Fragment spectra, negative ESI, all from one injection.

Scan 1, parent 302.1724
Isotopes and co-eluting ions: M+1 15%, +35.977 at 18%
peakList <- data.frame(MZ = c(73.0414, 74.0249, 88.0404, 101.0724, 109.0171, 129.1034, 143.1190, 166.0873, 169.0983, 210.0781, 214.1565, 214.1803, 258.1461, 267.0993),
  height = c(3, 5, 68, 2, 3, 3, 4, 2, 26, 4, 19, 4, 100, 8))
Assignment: Likely formula C13H25N3O5 ([M-H]-, ion C13H24N3O5-). RT = 2.8 min Energy setting: 30.
Peaks: 258.1461 = C11H20N3O4- (loss of C2H4O) | 214.1565 = C10H20N3O2- (loss of C3H4O3) | 210.0781 = C10H12NO4- (loss of C3H12N2O) | 169.0983 = C8H13N2O2- | 88.0404 = C3H6NO2- | 74.0249 = C2H4NO2-

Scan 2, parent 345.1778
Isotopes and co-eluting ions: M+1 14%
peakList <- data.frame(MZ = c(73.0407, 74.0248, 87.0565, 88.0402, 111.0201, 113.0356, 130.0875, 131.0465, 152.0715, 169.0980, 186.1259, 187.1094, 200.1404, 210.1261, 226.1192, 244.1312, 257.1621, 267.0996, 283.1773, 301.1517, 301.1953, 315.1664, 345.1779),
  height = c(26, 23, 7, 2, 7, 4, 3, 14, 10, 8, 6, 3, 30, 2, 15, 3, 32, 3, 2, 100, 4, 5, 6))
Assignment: Likely formula C14H26N4O6 ([M-H]-, ion C14H25N4O6-). Class: Polypeptides. RT = 2.8 min Energy setting: 30.
Peaks: 345.1779 = precursor | 315.1664 = C13H23N4O5- (loss of CH2O) | 301.1517 = C12H21N4O5- (loss of C2H4O) | 257.1621 = C11H21N4O3- (loss of C3H4O3) | 226.1192 = C10H16N3O3- | 200.1404 = C9H18N3O2- | 169.0980 = C8H13N2O2- | 152.0715 = C8H10NO2- | 131.0465 = C4H7N2O3- | 111.0201 = C4H3N2O2- | 87.0565 = C3H7N2O- | 74.0248 = C2H4NO2- | 73.0407 = C2H5N2O-

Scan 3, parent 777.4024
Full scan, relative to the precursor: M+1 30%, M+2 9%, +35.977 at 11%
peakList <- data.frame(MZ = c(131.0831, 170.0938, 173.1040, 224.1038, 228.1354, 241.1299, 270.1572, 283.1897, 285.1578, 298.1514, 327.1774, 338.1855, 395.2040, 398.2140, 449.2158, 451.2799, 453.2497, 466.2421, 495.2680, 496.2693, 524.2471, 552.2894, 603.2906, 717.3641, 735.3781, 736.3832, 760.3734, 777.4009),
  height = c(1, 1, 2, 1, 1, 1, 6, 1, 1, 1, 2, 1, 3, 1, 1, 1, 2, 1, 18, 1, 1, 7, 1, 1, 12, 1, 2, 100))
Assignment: Likely formula C33H54N12O10 ([M-H]-, ion C33H53N12O10-). Class: Polypeptides. RT = 2.8 min Energy setting: 30.
Peaks: 777.4009 = precursor | 760.3734 = C33H50N11O10- (loss of NH3) | 735.3781 = C32H51N10O10- (loss of CH2N2) | 552.2894 = C23H38N9O7- | 524.2471 = C22H34N7O8- | 398.2140 = C15H32N3O9- | 327.1774 = C12H27N2O8- | 283.1897 = C12H23N6O2- | 270.1572 = C11H20N5O3- | 228.1354 = C10H18N3O3- | 173.1040 = C6H13N4O2- | 170.0938 = C7H12N3O2-

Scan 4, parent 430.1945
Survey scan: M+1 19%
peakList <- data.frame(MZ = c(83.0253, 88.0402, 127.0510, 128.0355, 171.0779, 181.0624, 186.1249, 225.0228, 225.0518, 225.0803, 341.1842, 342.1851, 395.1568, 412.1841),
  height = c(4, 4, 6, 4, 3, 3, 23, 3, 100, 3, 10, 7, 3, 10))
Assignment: Likely formula C17H29N5O8 ([M-H]-, ion C17H28N5O8-). RT = 2.8 min Energy setting: 30.
Peaks: 412.1841 = C17H26N5O7- (loss of H2O) | 225.0518 = C9H9N2O5- | 186.1249 = C8H16N3O2- | 127.0510 = C5H7N2O2- | 83.0253 = C3H3N2O-

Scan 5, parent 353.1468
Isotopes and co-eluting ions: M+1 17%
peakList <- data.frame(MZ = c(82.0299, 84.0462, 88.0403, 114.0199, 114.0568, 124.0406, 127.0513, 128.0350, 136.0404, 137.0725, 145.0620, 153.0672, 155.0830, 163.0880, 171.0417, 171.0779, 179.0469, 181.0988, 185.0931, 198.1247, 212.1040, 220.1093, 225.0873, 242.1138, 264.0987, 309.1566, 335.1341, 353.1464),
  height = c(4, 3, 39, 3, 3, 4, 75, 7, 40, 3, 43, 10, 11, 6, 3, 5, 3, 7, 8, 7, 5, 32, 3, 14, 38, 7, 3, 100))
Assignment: Likely formula C15H22N4O6 ([M-H]-, ion C15H21N4O6-). RT = 2.8 min Energy setting: 30.
Peaks: 353.1464 = precursor | 309.1566 = C14H21N4O4- (loss of CO2) | 264.0987 = C12H14N3O4- (loss of C3H7NO2) | 242.1138 = C10H16N3O4- | 225.0873 = C10H13N2O4- | 220.1093 = C11H14N3O2- | 212.1040 = C9H14N3O3- | 198.1247 = C9H16N3O2- | 185.0931 = C8H13N2O3- | 181.0988 = C9H13N2O2- | 179.0469 = C8H7N2O3- | 171.0779 = C7H11N2O3- | 171.0417 = C6H7N2O4- | 163.0880 = C9H11N2O- | 155.0830 = C7H11N2O2- | 153.0672 = C7H9N2O2- | 145.0620 = C5H9N2O3- | 136.0404 = C7H6NO2- | 128.0350 = C5H6NO3- | 127.0513 = C5H7N2O2- | 124.0406 = C6H6NO2- | 88.0403 = C3H6NO2- | 82.0299 = C4H4NO-
Chance of each structure for C15H22N4O6 [M-H]-: CC(NC(=O)CNC(=O)C1CCCN1C(=O)C1CCC(=O)N1)C(=O)O (in silico) (0.21) | something else (0.79)

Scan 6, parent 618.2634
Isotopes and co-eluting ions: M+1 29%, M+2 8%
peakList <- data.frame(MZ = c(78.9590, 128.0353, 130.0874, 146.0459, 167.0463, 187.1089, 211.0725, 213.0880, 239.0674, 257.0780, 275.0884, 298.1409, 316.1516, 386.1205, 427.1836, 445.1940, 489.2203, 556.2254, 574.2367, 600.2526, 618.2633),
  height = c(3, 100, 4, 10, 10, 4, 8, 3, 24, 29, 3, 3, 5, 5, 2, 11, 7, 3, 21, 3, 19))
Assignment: Likely formula C25H41N5O13 ([M-H]-, ion C25H40N5O13-). RT = 2.8 min Energy setting: 30.
Peaks: 618.2633 = precursor | 574.2367 = C23H36N5O12- (loss of C2H4O) | 489.2203 = C20H33N4O10- | 445.1940 = C18H29N4O9- | 386.1205 = C15H20N3O9- | 316.1516 = C13H22N3O6- | 257.0780 = C10H13N2O6- | 239.0674 = C10H11N2O5- | 211.0725 = C9H11N2O4- | 187.1089 = C8H15N2O3- | 167.0463 = C7H7N2O3- | 146.0459 = C5H8NO4- | 130.0874 = C6H12NO2- | 128.0353 = C5H6NO3-

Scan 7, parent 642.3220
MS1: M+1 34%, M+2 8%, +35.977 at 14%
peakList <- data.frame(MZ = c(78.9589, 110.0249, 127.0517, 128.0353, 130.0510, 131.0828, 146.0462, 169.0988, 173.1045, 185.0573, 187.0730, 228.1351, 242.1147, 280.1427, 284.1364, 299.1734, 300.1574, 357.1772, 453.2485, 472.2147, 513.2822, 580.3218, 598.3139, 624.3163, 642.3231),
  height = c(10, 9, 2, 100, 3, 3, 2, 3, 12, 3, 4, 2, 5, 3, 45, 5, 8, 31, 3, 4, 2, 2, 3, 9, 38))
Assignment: The ion is C26H44N9O10-. RT = 2.8 min Energy setting: 30.
Peaks: 642.3231 = precursor | 284.1364 = C11H18N5O4- | 242.1147 = C10H16N3O4- | 173.1045 = C6H13N4O2- | 128.0353 = C5H6NO3- | 110.0249 = C5H4NO2-

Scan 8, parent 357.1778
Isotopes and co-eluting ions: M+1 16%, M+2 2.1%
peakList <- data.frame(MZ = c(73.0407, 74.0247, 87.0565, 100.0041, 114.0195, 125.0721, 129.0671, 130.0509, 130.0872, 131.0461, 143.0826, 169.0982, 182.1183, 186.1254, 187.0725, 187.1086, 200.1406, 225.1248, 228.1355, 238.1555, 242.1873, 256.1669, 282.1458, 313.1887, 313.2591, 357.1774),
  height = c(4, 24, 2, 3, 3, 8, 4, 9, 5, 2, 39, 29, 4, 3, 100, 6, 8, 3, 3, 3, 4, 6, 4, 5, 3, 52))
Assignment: The ion is C15H25N4O6-. RT = 2.8 min Energy setting: 30.
Peaks: 357.1774 = precursor | 313.1887 = C14H25N4O4- (loss of CO2) | 282.1458 = C13H20N3O4- (loss of C2H5NO2) | 256.1669 = C12H22N3O3- | 242.1873 = C12H24N3O2- | 200.1406 = C9H18N3O2- | 187.1086 = C8H15N2O3- | 187.0725 = C7H11N2O4- | 169.0982 = C8H13N2O2- | 143.0826 = C6H11N2O2- | 130.0872 = C6H12NO2- | 130.0509 = C5H8NO3- | 125.0721 = C6H9N2O- | 74.0247 = C2H4NO2-

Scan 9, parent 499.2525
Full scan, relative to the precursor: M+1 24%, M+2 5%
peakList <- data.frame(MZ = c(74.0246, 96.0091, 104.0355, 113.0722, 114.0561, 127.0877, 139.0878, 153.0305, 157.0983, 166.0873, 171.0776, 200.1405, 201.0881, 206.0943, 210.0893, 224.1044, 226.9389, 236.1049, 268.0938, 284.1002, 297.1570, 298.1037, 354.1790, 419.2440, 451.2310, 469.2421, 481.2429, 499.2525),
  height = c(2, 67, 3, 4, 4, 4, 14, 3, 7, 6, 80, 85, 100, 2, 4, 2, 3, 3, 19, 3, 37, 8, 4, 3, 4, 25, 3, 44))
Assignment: The ion is C21H35N6O8-. Class: Polypeptides. RT = 2.8 min Energy setting: 30.
Peaks: 499.2525 = precursor | 469.2421 = C20H33N6O7- (loss of CH2O) | 451.2310 = C20H31N6O6- (loss of CH4O2) | 298.1037 = C12H16N3O6- | 297.1570 = C13H21N4O4- | 268.0938 = C11H14N3O5- | 210.0893 = C9H12N3O3- | 201.0881 = C8H13N2O4- | 200.1405 = C9H18N3O2- | 171.0776 = C7H11N2O3- | 166.0873 = C9H12NO2- | 157.0983 = C7H13N2O2- | 139.0878 = C7H11N2O- | 113.0722 = C5H9N2O- | 96.0091 = C4H2NO2-

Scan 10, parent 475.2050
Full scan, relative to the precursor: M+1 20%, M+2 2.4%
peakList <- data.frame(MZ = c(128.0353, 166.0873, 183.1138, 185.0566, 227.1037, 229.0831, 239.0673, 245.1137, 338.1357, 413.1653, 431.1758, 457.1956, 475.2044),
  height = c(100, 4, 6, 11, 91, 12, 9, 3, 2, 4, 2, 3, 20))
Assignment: Likely formula C19H32N4O10 ([M-H]-, ion C19H31N4O10-). RT = 2.8 min Energy setting: 30.
Peaks: 475.2044 = precursor | 239.0673 = C10H11N2O5- | 229.0831 = C9H13N2O5- | 227.1037 = C10H15N2O4- | 185.0566 = C7H9N2O4- | 183.1138 = C9H15N2O2- | 166.0873 = C9H12NO2- | 128.0353 = C5H6NO3-
Chance of each structure for C19H32N4O10 [M-H]-: CC(C)C(NC(=O)C(CCC(=O)O)NC(=O)C(CCC(=O)O)NC(=O)C(N)C(C)O)C(=O)O (in silico) (0.19) | something else (0.81)

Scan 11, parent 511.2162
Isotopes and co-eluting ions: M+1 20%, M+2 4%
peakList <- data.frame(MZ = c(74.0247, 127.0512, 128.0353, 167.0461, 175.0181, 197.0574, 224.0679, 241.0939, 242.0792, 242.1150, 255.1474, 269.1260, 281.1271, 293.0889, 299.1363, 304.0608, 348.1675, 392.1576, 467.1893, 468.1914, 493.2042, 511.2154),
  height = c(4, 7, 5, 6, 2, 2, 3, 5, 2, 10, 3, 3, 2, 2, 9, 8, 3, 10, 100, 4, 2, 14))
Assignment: Likely formula C21H32N6O9 ([M-H]-, ion C21H31N6O9-). RT = 2.9 min Energy setting: 30.
Peaks: 511.2154 = precursor | 467.1893 = C19H27N6O8- (loss of C2H4O) | 392.1576 = C17H22N5O6- | 304.0608 = C18H10NO4- | 299.1363 = C12H19N4O5- | 242.1150 = C10H16N3O4- | 241.0939 = C9H13N4O4- | 167.0461 = C7H7N2O3- | 128.0353 = C5H6NO3- | 127.0512 = C5H7N2O2-

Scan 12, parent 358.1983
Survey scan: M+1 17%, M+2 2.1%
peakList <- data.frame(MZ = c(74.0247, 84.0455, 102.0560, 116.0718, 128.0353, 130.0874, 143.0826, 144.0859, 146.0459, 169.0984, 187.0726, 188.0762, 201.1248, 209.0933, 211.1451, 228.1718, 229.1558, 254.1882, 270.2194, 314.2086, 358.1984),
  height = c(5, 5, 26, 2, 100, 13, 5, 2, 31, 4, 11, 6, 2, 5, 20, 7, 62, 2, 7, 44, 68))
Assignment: The ion is C16H28N3O6-. RT = 2.9 min Energy setting: 30.
Peaks: 358.1984 = precursor | 314.2086 = C15H28N3O4- (loss of CO2) | 270.2194 = C14H28N3O2- (loss of C2O4) | 229.1558 = C11H21N2O3- | 228.1718 = C11H22N3O2- | 211.1451 = C11H19N2O2- | 209.0933 = C10H13N2O3- | 187.0726 = C7H11N2O4- | 146.0459 = C5H8NO4- | 143.0826 = C6H11N2O2- | 130.0874 = C6H12NO2- | 128.0353 = C5H6NO3- | 102.0560 = C4H8NO2- | 84.0455 = C4H6NO- | 74.0247 = C2H4NO2-

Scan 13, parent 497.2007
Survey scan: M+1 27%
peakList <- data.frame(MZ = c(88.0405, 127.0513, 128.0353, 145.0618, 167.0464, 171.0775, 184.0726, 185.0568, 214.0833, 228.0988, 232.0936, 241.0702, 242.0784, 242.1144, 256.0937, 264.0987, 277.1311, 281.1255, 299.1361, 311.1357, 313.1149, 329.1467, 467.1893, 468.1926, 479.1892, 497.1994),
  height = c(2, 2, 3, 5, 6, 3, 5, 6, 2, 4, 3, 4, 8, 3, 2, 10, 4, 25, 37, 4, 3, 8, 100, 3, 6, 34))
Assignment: Likely formula C20H30N6O9 ([M-H]-, ion C20H29N6O9-). RT = 2.9 min Energy setting: 30.
Peaks: 497.1994 = precursor | 479.1892 = C20H27N6O8- (loss of H2O) | 467.1893 = C19H27N6O8- (loss of CH2O) | 329.1467 = C13H21N4O6- | 299.1361 = C12H19N4O5- | 281.1255 = C12H17N4O4- | 277.1311 = C13H17N4O3- | 264.0987 = C12H14N3O4- | 242.0784 = C9H12N3O5- | 185.0568 = C7H9N2O4- | 184.0726 = C7H10N3O3- | 167.0464 = C7H7N2O3- | 145.0618 = C5H9N2O3-

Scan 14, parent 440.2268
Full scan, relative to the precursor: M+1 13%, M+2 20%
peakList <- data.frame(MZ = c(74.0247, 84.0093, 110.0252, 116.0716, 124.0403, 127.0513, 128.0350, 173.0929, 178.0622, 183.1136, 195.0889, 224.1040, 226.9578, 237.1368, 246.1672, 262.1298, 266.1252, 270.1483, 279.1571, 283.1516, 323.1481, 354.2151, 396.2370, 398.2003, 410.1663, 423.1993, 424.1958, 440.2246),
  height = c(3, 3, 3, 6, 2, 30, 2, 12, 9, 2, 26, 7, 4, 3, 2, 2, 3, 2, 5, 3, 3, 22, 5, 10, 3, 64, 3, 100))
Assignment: Likely formula C18H31N7O6 ([M-H]-, ion C18H30N7O6-). RT = 2.9 min Energy setting: 30.
Peaks: 440.2246 = precursor | 424.1958 = C17H26N7O6- (loss of CH4) | 423.1993 = C18H27N6O6- (loss of NH3) | 396.2370 = C17H30N7O4- (loss of CO2) | 354.2151 = C16H28N5O4- (loss of C2H2N2O2) | 323.1481 = C13H19N6O4- | 283.1516 = C11H19N6O3- | 266.1252 = C11H16N5O3- | 224.1040 = C10H14N3O3- | 195.0889 = C8H11N4O2- | 178.0622 = C8H8N3O2- | 173.0929 = C7H13N2O3- | 127.0513 = C5H7N2O2- | 116.0716 = C5H10NO2- | 110.0252 = C5H4NO2- | 84.0093 = C3H2NO2- | 74.0247 = C2H4NO2-
Chance of each structure for C18H31N7O6 [M-H]-: CC(C)C(NC(=O)CNC(=O)C(CCCNC(=N)N)NC(=O)C1CCC(=O)N1)C(=O)O (in silico) (0.15) | something else (0.85)

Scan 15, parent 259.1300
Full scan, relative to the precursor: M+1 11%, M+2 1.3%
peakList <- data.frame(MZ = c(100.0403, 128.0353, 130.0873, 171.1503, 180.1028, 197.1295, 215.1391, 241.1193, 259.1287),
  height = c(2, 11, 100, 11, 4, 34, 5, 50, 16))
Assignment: Likely formula C11H20N2O5 ([M-H]-, ion C11H19N2O5-). Class: Carboxylic acids and derivatives. RT = 2.9 min Energy setting: 30.
Peaks: 259.1287 = precursor | 241.1193 = C11H17N2O4- (loss of H2O) | 197.1295 = C10H17N2O2- (loss of CH2O3) | 171.1503 = C9H19N2O- (loss of C2O4) | 130.0873 = C6H12NO2- | 128.0353 = C5H6NO3-
Chance of each structure for C11H20N2O5 [M-H]-: Glu-Leu, CC(C)CC(NC(=O)C(N)CCC(=O)O)C(=O)O (0.22) | glutamylisoleucine, CCC(C)C(NC(=O)C(N)CCC(=O)O)C(=O)O (0.11) | something else (0.67)

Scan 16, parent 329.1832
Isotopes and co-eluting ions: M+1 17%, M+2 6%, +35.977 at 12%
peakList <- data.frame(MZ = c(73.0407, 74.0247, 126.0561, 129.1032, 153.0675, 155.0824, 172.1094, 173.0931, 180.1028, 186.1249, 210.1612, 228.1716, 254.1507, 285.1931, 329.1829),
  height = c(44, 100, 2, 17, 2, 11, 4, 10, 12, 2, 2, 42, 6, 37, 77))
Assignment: Likely formula C14H26N4O5 ([M-H]-, ion C14H25N4O5-). RT = 2.9 min Energy setting: 30.
Peaks: 329.1829 = precursor | 285.1931 = C13H25N4O3- (loss of CO2) | 254.1507 = C12H20N3O3- (loss of C2H5NO2) | 228.1716 = C11H22N3O2- | 180.1028 = C10H14NO2- | 173.0931 = C7H13N2O3- | 155.0824 = C7H11N2O2- | 129.1032 = C6H13N2O- | 74.0247 = C2H4NO2- | 73.0407 = C2H5N2O-
Chance of each structure for C14H26N4O5 [M-H]-: CC(C)C(NC(=O)CN)C(=O)NC(C(=O)NCC(=O)O)C(C)C (in silico) (0.22) | something else (0.78)

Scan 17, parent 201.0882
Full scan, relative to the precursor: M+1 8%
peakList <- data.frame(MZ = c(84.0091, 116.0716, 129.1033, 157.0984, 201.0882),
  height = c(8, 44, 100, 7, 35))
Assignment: The ion is C8H13N2O4-. Class: Carboxylic acids and derivatives. RT = 2.9 min Energy setting: 30.
Peaks: 201.0882 = precursor | 157.0984 = C7H13N2O2- (loss of CO2) | 129.1033 = C6H13N2O- (loss of C2O3) | 116.0716 = C5H10NO2- (loss of C3H3NO2) | 84.0091 = C3H2NO2-

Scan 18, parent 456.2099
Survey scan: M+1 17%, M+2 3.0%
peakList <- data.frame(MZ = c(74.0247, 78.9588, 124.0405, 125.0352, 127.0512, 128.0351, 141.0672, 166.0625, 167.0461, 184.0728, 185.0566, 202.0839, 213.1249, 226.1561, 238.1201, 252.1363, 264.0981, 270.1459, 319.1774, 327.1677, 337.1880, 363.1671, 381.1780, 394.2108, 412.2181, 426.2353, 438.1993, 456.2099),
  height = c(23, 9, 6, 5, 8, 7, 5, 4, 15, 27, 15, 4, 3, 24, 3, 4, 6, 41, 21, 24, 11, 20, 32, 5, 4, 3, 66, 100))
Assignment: Likely formula C19H31N5O8 ([M-H]-, ion C19H30N5O8-). RT = 2.9 min Energy setting: 30.
Peaks: 456.2099 = precursor | 438.1993 = C19H28N5O7- (loss of H2O) | 381.1780 = C17H25N4O6- (loss of C2H5NO2) | 363.1671 = C17H23N4O5- (loss of C2H7NO3) | 337.1880 = C16H25N4O4- | 327.1677 = C14H23N4O5- | 319.1774 = C16H23N4O3- | 270.1459 = C12H20N3O4- | 264.0981 = C12H14N3O4- | 238.1201 = C11H16N3O3- | 226.1561 = C11H20N3O2- | 213.1249 = C10H17N2O3- | 202.0839 = C7H12N3O4- | 185.0566 = C7H9N2O4- | 184.0728 = C7H10N3O3- | 167.0461 = C7H7N2O3- | 166.0625 = C7H8N3O2- | 141.0672 = C6H9N2O2- | 128.0351 = C5H6NO3- | 127.0512 = C5H7N2O2- | 125.0352 = C5H5N2O2- | 124.0405 = C6H6NO2- | 74.0247 = C2H4NO2-

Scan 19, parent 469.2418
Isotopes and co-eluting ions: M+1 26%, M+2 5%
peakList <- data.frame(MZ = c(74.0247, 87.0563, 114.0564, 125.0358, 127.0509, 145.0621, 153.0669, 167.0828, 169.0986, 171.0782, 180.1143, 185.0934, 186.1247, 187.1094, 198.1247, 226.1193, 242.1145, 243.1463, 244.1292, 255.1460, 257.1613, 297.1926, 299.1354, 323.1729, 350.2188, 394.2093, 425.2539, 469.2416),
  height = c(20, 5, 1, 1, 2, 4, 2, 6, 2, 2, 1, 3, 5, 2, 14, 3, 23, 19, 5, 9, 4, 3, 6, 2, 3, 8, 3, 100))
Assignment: Likely formula C20H34N6O7 ([M-H]-, ion C20H33N6O7-). RT = 2.9 min Energy setting: 30.
Peaks: 469.2416 = precursor | 394.2093 = C18H28N5O5- (loss of C2H5NO2) | 323.1729 = C15H23N4O4- | 299.1354 = C12H19N4O5- | 257.1613 = C11H21N4O3- | 255.1460 = C11H19N4O3- | 244.1292 = C8H16N6O3-• | 243.1463 = C10H19N4O3- | 242.1145 = C10H16N3O4- | 226.1193 = C10H16N3O3- | 198.1247 = C9H16N3O2- | 187.1094 = C8H15N2O3- | 186.1247 = C8H16N3O2- | 185.0934 = C8H13N2O3- | 180.1143 = C9H14N3O- | 171.0782 = C7H11N2O3- | 169.0986 = C8H13N2O2- | 167.0828 = C8H11N2O2- | 153.0669 = C7H9N2O2- | 145.0621 = C5H9N2O3- | 127.0509 = C5H7N2O2- | 125.0358 = C5H5N2O2- | 114.0564 = C5H8NO2- | 87.0563 = C3H7N2O- | 74.0247 = C2H4NO2-
Chance of each structure for C20H34N6O7 [M-H]-: CC(N)C(=O)NC(C(=O)NCC(=O)N1CCCC1C(=O)NC(C)C(=O)NCC(=O)O)C(C)C (in silico) (0.10) | something else (0.90)

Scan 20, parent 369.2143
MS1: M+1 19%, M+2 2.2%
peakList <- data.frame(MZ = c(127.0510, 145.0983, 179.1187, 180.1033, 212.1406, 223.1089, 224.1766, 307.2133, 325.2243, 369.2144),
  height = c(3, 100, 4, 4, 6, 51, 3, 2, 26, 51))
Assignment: The ion is C17H29N4O5-. RT = 2.9 min Energy setting: 30.
Peaks: 369.2144 = precursor | 325.2243 = C16H29N4O3- (loss of CO2) | 223.1089 = C11H15N2O3- | 212.1406 = C10H18N3O2- | 145.0983 = C6H13N2O2-

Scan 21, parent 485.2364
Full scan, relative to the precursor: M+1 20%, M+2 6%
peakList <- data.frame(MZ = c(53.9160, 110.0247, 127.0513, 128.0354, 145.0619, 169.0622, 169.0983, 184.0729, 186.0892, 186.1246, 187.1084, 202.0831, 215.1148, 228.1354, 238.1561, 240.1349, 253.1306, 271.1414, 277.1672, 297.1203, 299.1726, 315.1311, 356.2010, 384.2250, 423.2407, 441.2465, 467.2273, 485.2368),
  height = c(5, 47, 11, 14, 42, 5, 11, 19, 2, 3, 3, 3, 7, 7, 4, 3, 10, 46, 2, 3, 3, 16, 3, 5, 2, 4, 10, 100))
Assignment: Likely formula C20H34N6O8 ([M-H]-, ion C20H33N6O8-). RT = 2.9 min Energy setting: 30.
Peaks: 485.2368 = precursor | 467.2273 = C20H31N6O7- (loss of H2O) | 441.2465 = C19H33N6O6- (loss of CO2) | 384.2250 = C17H30N5O5- | 315.1311 = C12H19N4O6- | 299.1726 = C13H23N4O4- | 297.1203 = C12H17N4O5- | 277.1672 = C14H21N4O2- | 271.1414 = C11H19N4O4- | 253.1306 = C11H17N4O3- | 240.1349 = C11H18N3O3- | 238.1561 = C12H20N3O2- | 228.1354 = C10H18N3O3- | 215.1148 = C8H15N4O3- | 202.0831 = C7H12N3O4- | 187.1084 = C8H15N2O3- | 186.1246 = C8H16N3O2- | 186.0892 = C7H12N3O3- | 184.0729 = C7H10N3O3- | 169.0983 = C8H13N2O2- | 169.0622 = C7H9N2O3- | 145.0619 = C5H9N2O3- | 128.0354 = C5H6NO3- | 127.0513 = C5H7N2O2- | 110.0247 = C5H4NO2-

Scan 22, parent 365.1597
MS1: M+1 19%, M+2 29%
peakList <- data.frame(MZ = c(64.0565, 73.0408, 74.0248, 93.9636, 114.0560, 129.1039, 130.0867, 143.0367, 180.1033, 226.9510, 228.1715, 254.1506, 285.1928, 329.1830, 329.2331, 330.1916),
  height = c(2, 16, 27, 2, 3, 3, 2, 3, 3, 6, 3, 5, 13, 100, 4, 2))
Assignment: Likely formula C14H26N4O5 ([M+Cl]-, ion C14H26ClN4O5-). RT = 2.9 min Energy setting: 30.
Peaks: 329.1830 = C14H25N4O5- (loss of HCl) | 285.1928 = C13H25N4O3- (loss of CHClO2) | 254.1506 = C12H20N3O3- | 74.0248 = C2H4NO2- | 73.0408 = C2H5N2O-
Chance of each structure for C14H26N4O5 [M+Cl]-: CC(C)C(NC(=O)CN)C(=O)NC(C(=O)NCC(=O)O)C(C)C (in silico) (0.12) | something else (0.88)

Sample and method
Species: Lacticaseibacillus casei
Mass spectrometer: Thermo Orbitrap Exploris 120
Study design: Evolved and wild-type Lacticaseibacillus casei were exposed to hydrogen peroxide oxidative stress for 2 hours. Untargeted metabolomics compared the metabolic pathways of the two strains in positive and negative ion modes.
Sample metadata: material: bacterial cells; time: 2 hours; treatment: hydrogen peroxide oxidative stress; dose: 1.5 mM; genotype: wild type; medium: MRS; method: negative ion mode, reversed phase
Title: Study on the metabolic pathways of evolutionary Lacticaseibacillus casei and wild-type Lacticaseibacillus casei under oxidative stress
